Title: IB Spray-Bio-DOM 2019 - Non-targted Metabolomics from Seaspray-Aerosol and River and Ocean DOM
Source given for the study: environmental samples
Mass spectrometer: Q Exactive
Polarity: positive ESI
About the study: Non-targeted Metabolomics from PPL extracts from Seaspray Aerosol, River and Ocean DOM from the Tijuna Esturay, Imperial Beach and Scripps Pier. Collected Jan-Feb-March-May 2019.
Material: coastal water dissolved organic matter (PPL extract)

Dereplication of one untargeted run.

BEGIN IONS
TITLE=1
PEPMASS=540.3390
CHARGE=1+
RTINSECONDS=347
214.144 100 C11H20NO3+
89.060 46 C4H9O2+
170.118 30 C9H16NO2+
540.333 30 precursor
133.086 26
215.128 24 C11H19O4+
117.055 22 C5H9O3+
88.076 12 C4H10NO+
259.154 11 C13H23O5+
125.096 10 C8H13O+
107.086 9 C8H11+
303.181 8 C15H27O6+
135.081 7 C9H11O+
87.044 7 C4H7O2+
177.112 7 C8H17O4+
97.101 7 C7H13+
153.091 5 C9H13O2+
197.117 5 C11H17O3+
258.207 5 C14H28NO3+
142.123 4 C8H16NO+
END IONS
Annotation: Likely formula C25H49NO11 ([M+H]+, ion C25H50NO11+). Estimated probability 0.98.
Possible structures for C25H49NO11 [M+H]+ (probability): NC(=O)CCCCCCCC(=O)OCCOCCOCCOCCOCCOCCOCCOCCO (in silico), p=14%; something else, p=86%

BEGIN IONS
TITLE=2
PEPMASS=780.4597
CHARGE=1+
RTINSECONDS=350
173.081 100 C8H13O4+
89.060 86 C4H9O2+
155.071 54 C8H11O3+
133.086 53
261.134 23 C12H21O6+
217.108 21 C10H17O5+
87.044 18 C4H7O2+
177.112 15 C8H17O4+
111.044 15 C6H7O2+
305.160 13 C14H25O7+
187.097 11 C9H15O4+
129.055 8 C6H9O3+
101.060 6 C5H9O2+
199.096 5 C10H15O4+
137.060 5 C8H9O2+
83.050 5 C5H7O+
131.071 4 C6H11O3+
END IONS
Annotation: Likely formula C34H66O18 ([M+NH4]+, ion C34H70NO18+). Estimated probability 0.91.

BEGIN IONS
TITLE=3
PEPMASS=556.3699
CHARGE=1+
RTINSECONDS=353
556.370 100 precursor
376.270 13 C19H38NO6+
89.060 11 C4H9O2+
288.217 9 C15H30NO4+
464.322 4 C23H46NO8+ (C3H8O3 lost)
133.086 4
169.086 3 C9H13O3+
228.197 3 C13H26NO2+
220.155 3 C10H22NO4+
132.102 3 C6H14NO2+
100.076 3 C5H10NO+
332.244 3 C17H34NO5+
87.044 2 C4H7O2+
112.076 2 C6H10NO+
538.363 2
420.295 2
302.234 2 C16H32NO4+
125.060 2 C7H9O2+
213.112 1 C11H17O4+
382.244 1 C17H36NO8+
503.197 1
97.065 1 C6H9O+
99.044 1 C5H7O2+
93.070 1 C7H9+
121.101 1 C9H13+
176.129 1 C8H18NO3+
386.240 1 C16H36NO9+
388.271 1
148.097 1 C6H14NO3+
123.081 1 C8H11O+
95.049 1 C6H7O+
127.075 1 C7H11O2+
111.044 1 C6H7O2+
214.180 1 C12H24NO2+
95.086 1 C7H11+
107.086 1 C8H11+
END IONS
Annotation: Best ion formula, uncertain: C26H54NO11+. Estimated probability 0.53.

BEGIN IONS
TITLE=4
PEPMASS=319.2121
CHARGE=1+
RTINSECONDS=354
169.123 100 C10H17O2+
125.096 46 C8H13O+
97.101 34 C7H13+
99.044 18 C5H7O2+
187.133 18 C10H19O3+
89.060 18 C4H9O2+
107.086 11 C8H11+
81.070 11 C6H9+
79.055 10 C6H7+
231.159 10 C12H23O4+ (C4H8O2 lost)
83.086 8 C6H11+
319.211 6 precursor
143.107 6 C8H15O2+
133.086 4
164.071 4
END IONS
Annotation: Composition C16H31O6+; not identified further. Estimated probability 0.97.

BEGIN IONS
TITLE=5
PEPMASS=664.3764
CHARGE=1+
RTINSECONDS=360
117.055 100 C5H9O3+
89.060 13 C4H9O2+
161.081 11 C7H13O4+
133.086 9
664.376 4 precursor
END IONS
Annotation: Likely formula C28H54O16 ([M+NH4]+, ion C28H58NO16+). Class: Carboxylic acids and derivatives. Estimated probability 0.99.
Possible structures for C28H54O16 [M+NH4]+ (probability): COC(=O)COCCOCCOCCOCCOCCOCCOCCOCCOCCOCCOCCOCC(=O)OC, p=46%; O=C(O)CCOCCOCCOCCOCCOCCOCCOCCOCCOCCOCCOCCOCCC(=O)O, p=20%; something else, p=34%

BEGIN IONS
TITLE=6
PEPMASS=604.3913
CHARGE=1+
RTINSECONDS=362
155.107 100 C9H15O2+
89.060 65 C4H9O2+
133.086 42
83.086 32 C6H11+
111.081 24 C7H11O+
129.091 17 C7H13O2+
217.144 15 C11H21O4+
99.044 13 C5H7O2+
173.118 12 C9H17O3+
177.112 11 C8H17O4+
87.044 10 C4H7O2+
261.170 8 C13H25O5+
569.355 8 C27H53O12+ (H2O + NH3 lost)
109.101 5 C8H13+
305.197 5 C15H29O6+
END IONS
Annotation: Likely formula C27H54O13 ([M+NH4]+, ion C27H58NO13+). Estimated probability 0.98.

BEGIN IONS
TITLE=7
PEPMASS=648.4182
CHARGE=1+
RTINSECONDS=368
155.107 100 C9H15O2+
89.060 74 C4H9O2+
133.086 48
83.086 35 C6H11+
111.081 23 C7H11O+
129.091 19 C7H13O2+
217.144 16 C11H21O4+
87.044 14 C4H7O2+
99.044 13 C5H7O2+
177.113 12 C8H17O4+
173.118 11 C9H17O3+
261.170 8 C13H25O5+
613.380 7 C29H57O13+ (H2O + NH3 lost)
109.101 6 C8H13+
305.197 4 C15H29O6+
93.070 4 C7H9+
END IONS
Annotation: Likely formula C29H58O14 ([M+NH4]+, ion C29H62NO14+). Estimated probability 0.98.

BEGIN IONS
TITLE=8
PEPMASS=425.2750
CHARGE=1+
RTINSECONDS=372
169.123 100 C10H17O2+
125.096 44 C8H13O+
89.060 36 C4H9O2+
97.101 25 C7H13+
133.086 17
187.133 14 C10H19O3+
107.086 11 C8H11+
231.159 11 C12H23O4+
99.044 10 C5H7O2+
81.070 8 C6H9+
275.186 8 C14H27O5+
143.107 7 C8H15O2+
83.086 7 C6H11+
79.055 7 C6H7+
195.122 4 C8H19O5+
END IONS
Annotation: Likely formula C20H40O9 ([M+H]+, ion C20H41O9+). Class: Fatty Acyls. Estimated probability 0.99.
